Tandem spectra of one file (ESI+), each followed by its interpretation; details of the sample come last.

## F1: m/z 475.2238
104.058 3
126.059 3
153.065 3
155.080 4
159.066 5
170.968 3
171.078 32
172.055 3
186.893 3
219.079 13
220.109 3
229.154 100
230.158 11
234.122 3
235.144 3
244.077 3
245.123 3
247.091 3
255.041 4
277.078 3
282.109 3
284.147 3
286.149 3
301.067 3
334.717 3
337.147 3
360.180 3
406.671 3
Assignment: Likely formula C20H34N4O7S ([M+H]+, ion C20H35N4O7S+). (p = 0.93). Elutes at 146 s.
Ranked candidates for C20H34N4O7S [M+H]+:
  CCC(C)C(NC(=O)C1CCCN1C(=O)C(CCSC)NC(=O)C(N)CC(=O)O)C(=O)O (in silico), p=0.09
  CSCCC(NC(=O)C(N)CC(=O)O)C(=O)N1CCCC1C(=O)NC(CC(C)C)C(=O)O (in silico), p=0.03
  other, p=0.88
Peak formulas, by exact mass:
  229.154 = C11H21N2O3+
  171.078 = C7H11N2O3+

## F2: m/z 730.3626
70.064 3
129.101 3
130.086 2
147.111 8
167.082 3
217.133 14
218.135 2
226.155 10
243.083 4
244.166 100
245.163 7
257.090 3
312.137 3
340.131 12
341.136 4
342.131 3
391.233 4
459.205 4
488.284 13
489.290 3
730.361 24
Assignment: Likely formula C35H51N7O8S ([M+H]+, ion C35H52N7O8S+). (p = 0.96). Elutes at 160 s.
Ranked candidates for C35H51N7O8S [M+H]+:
  CSCCC(NC(=O)C1CCC(=O)N1)C(=O)N1CCCC1C(=O)NC(Cc1ccccc1)C(=O)N1CCCC1C(=O)NC(CCCCN)C(=O)O (in silico), p=0.23
  other, p=0.77
Peak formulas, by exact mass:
  730.361 = C35H52N7O8S+ precursor
  244.166 = C11H22N3O3+
  226.155 = C11H20N3O2+
  217.133 = C13H17N2O+

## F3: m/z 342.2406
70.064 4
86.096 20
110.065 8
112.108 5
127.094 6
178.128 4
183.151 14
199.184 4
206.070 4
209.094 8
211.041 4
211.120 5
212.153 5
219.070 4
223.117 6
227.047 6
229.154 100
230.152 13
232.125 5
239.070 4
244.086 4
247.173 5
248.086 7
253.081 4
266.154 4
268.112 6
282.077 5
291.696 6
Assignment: Likely formula C17H31N3O4 ([M+H]+, ion C17H32N3O4+). (p = 0.91). Elutes at 143 s.
Ranked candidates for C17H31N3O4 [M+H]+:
  diprotin A, CCC(C)C(N)C(=O)N1CCCC1C(=O)NC(C(=O)O)C(C)CC, p=0.22
  Ile-Pro-Leu, CCC(C)C(N)C(=O)N1CCCC1C(=O)NC(CC(C)C)C(=O)O, p=0.04
  other, p=0.74
Peak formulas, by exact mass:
  229.154 = C11H21N2O3+
  183.151 = C10H19N2O+
  86.096 = C5H12N+
  70.064 = C4H8N+

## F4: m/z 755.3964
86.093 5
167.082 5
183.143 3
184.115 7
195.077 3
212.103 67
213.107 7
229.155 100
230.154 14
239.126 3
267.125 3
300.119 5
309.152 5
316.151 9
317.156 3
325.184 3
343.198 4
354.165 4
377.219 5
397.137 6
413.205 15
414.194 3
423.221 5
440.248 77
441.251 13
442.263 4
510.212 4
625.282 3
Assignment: Likely formula C33H54N8O12 ([M+H]+, ion C33H55N8O12+). (p = 0.97). Elutes at 154 s.
Peak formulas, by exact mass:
  230.154 = C15H20NO+
  229.155 = C11H21N2O3+
  212.103 = C9H14N3O3+
  167.082 = C8H11N2O2+

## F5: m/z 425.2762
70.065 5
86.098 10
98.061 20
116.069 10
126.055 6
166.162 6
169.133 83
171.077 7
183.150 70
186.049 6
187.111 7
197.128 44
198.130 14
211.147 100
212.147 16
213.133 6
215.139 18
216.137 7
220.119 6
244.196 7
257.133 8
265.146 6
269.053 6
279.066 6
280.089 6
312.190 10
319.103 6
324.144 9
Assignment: Likely formula C21H36N4O5 ([M+H]+, ion C21H37N4O5+). (p = 0.95). Elutes at 147 s.
Ranked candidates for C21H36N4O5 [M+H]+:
  CC(C)CC(N)C(=O)N1CCCC1C(=O)NC(C(=O)N1CCCC1C(=O)O)C(C)C (in silico), p=0.14
  CCC(C)C(N)C(=O)N1CCCC1C(=O)NC(C(=O)N1CCCC1C(=O)O)C(C)C (in silico), p=0.04
  other, p=0.82
Peak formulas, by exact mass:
  312.190 = C15H26N3O4+
  220.119 = C9H18NO5+
  215.139 = C10H19N2O3+
  213.133 = C9H17N4O2+
  211.147 = C16H19+
  197.128 = C10H17N2O2+
  187.111 = C13H15O+
  186.049 = C6H8N3O4+
  183.150 = C10H19N2O+
  171.077 = C7H11N2O3+
  169.133 = C9H17N2O+
  126.055 = C6H8NO2+
  98.061 = C5H8NO+
  86.098 = C5H12N+
  70.065 = C4H8N+

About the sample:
Sample origin: Pseudomonas aeruginosa
Acquired on: microTOF LC
Preparation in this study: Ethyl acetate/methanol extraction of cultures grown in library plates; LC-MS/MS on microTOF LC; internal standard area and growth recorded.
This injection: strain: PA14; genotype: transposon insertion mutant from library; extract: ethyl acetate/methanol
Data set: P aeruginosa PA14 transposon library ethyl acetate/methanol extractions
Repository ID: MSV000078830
